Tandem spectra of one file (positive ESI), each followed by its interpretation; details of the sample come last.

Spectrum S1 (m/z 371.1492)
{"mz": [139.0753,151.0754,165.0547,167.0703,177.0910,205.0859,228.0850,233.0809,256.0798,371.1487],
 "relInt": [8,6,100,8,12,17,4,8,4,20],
 "ion": ["C8H11O2+","C9H11O2+","C9H9O3+","C9H11O3+","C11H13O2+","C12H13O3+","","C13H13O4+","","C21H23O6+ precursor"]}
Result: Ion formula C21H23O6+; adduct and structure open. Confidence 0.98. Retention 4.2 min.

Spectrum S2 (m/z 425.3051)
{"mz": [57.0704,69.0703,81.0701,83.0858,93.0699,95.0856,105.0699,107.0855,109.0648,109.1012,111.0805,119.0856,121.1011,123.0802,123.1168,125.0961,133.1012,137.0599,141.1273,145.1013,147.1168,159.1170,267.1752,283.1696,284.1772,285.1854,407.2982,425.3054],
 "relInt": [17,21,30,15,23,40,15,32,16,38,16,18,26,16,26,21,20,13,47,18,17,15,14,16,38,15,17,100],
 "ion": ["C4H9+","C5H9+","C6H9+","C6H11+","C7H9+","C7H11+","C8H9+","C8H11+","C7H9O+","C8H13+","C7H11O+","C9H11+","","C8H11O+","C9H15+","C8H13O+","","C8H9O2+","C9H17O+","","","C12H15+","C19H23O+","C19H23O2+","C19H24O2+•","C19H25O2+","","C28H41O3+ precursor"]}
Result: Ion formula C28H41O3+; adduct and structure open. Confidence 1.00. Retention 4.2 min.

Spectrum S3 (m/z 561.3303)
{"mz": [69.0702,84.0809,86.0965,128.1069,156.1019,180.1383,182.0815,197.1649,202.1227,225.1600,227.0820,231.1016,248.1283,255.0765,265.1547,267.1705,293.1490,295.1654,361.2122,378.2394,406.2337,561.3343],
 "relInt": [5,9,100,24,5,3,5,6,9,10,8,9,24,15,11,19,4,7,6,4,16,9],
 "ion": ["C5H9+","C5H10N+","C5H12N+","C7H14NO+","C8H14NO2+","","C9H12NO3+","C11H21N2O+","C13H16NO+","C12H21N2O2+","C13H11N2O2+","C14H15O3+","C14H18NO3+","C14H11N2O3+","C14H21N2O3+","C14H23N2O3+","","C15H23N2O4+","C20H29N2O4+","C20H32N3O4+","C21H32N3O5+","C29H45N4O7+ precursor"]}
Result: C29H45N4O7+; most likely C29H44N4O7 as [M+H]+. No structure assigned. Likely class: Carboxylic acids and derivatives. Confidence 0.96. Retention 4.2 min.

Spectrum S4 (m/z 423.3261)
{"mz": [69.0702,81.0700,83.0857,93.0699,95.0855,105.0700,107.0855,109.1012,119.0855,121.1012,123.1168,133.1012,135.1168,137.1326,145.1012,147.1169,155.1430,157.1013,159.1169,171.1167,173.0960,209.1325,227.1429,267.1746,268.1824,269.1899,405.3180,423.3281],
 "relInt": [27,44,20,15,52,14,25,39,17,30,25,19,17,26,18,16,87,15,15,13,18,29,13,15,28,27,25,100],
 "ion": ["C5H9+","C6H9+","C6H11+","C7H9+","C7H11+","C8H9+","C8H11+","C8H13+","C9H11+","","C9H15+","","","C10H17+","","","C10H19O+","C12H13+","C12H15+","C13H15+","C12H13O+","C16H17+","C16H19O+","C19H23O+","C19H24O+•","C19H25O+","","C29H43O2+ precursor"]}
Result: C29H43O2+; most likely C29H46O4 as [M+H-2H2O]+. No structure assigned. Confidence 0.82. Retention 4.3 min.

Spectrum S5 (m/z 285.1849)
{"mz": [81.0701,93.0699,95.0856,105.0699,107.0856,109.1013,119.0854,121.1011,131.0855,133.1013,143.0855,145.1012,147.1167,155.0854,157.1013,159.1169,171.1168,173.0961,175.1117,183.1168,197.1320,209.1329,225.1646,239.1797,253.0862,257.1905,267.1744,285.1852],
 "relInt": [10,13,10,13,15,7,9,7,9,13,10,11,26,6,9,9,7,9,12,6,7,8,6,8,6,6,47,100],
 "ion": ["C6H9+","C7H9+","C7H11+","C8H9+","C8H11+","C8H13+","C9H11+","","C10H11+","","C11H11+","","","C12H11+","C12H13+","C12H15+","C13H15+","C12H13O+","C12H15O+","C14H15+","C15H17+ loss of C4H8O2","C16H17+ loss of C3H8O2","C17H21+ loss of C2H4O2","C18H23+ loss of CH2O2","","C18H25O+ loss of CO","C19H23O+ loss of H2O","C19H25O2+ precursor"]}
Result: Ion formula C19H25O2+; adduct and structure open. Confidence 1.00. Retention 4.3 min.

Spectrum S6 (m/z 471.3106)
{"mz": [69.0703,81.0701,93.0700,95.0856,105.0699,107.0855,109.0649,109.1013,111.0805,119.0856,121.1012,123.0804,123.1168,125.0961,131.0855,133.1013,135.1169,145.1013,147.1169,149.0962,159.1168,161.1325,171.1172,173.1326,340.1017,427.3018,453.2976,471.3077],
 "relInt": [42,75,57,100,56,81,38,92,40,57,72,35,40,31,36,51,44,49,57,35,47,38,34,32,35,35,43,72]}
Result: Unknown. Retention 4.3 min.

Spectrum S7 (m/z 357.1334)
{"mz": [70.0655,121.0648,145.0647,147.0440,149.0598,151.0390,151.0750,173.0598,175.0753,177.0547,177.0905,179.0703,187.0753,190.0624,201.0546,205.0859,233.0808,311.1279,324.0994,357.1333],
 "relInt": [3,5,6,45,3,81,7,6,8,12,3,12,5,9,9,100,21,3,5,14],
 "ion": ["","C8H9O+","C10H9O+","C9H7O2+","","C8H7O3+","C9H11O2+","C11H9O2+","C11H11O2+","C10H9O3+","","C10H11O3+","C12H11O2+","","C12H9O3+","C12H13O3+","C13H13O4+","","","C20H21O6+ precursor"]}
Result: Ion formula C20H21O6+; adduct and structure open. Confidence 0.98. Retention 4.3 min.

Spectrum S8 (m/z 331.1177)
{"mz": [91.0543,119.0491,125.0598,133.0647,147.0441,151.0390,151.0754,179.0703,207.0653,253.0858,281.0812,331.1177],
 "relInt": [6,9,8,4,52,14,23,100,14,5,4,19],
 "ion": ["C7H7+","C8H7O+","C7H9O2+","","C9H7O2+","C8H7O3+","C9H11O2+","C10H11O3+","C11H11O4+","C16H13O3+ loss of C2H6O3","","C18H19O6+ precursor"]}
Result: C18H19O6+; most likely C18H18O6 as [M+H]+. No structure assigned. Confidence 0.98. Retention 4.3 min.

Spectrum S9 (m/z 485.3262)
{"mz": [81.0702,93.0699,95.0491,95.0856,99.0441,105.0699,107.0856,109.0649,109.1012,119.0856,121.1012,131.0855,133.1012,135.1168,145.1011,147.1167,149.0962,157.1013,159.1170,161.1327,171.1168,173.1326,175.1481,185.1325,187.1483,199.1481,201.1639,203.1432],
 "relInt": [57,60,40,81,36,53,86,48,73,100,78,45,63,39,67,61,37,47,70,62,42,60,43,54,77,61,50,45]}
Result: Unknown. Retention 4.3 min.

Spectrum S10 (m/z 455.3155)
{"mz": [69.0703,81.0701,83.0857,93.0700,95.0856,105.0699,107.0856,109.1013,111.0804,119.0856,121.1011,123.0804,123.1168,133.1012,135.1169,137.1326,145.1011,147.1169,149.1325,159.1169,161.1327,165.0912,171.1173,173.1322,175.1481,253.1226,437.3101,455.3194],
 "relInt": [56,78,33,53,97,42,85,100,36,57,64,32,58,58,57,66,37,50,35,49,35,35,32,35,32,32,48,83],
 "ion": ["C5H9+","C6H9+","C6H11+","C7H9+","C7H11+","C8H9+","C8H11+","C8H13+","C7H11O+","C9H11+","","C8H11O+","C9H15+","","","","","","C11H17+","C12H15+","C12H17+","C10H13O2+","C13H15+","C13H17+","C13H19+","","","C29H43O4+ precursor"]}
Result: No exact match. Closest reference: enoxolone, CC1(C(=O)O)CCC2(C)CCC3(C)C(=CC(=O)C4C5(C)CCC(O)C(C)(C)C5CCC43C)C2C1 ([M+H-H2O]+ 453.3363), shifted by +1.9793 (+O -CH2). (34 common, 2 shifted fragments) That gives C29H43O4+. Treat the relationship as a lead only. Retention 4.3 min.

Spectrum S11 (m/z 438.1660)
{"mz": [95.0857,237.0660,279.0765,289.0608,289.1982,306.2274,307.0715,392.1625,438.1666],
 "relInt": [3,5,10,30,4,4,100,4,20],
 "ion": ["","C14H9N2O2+","C16H11N2O3+","C17H9N2O3+","","","C17H11N2O4+","","C23H24N3O6+ precursor"]}
Result: C23H24N3O6+; most likely C23H23N3O6 as [M+H]+. No structure assigned. Confidence 0.83. Retention 4.3 min.

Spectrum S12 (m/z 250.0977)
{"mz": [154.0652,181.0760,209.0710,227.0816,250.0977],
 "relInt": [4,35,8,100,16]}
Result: Unknown. Retention 4.3 min.

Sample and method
Source given for the study: environmental samples
Mass spectrometer: Q Exactive
Method: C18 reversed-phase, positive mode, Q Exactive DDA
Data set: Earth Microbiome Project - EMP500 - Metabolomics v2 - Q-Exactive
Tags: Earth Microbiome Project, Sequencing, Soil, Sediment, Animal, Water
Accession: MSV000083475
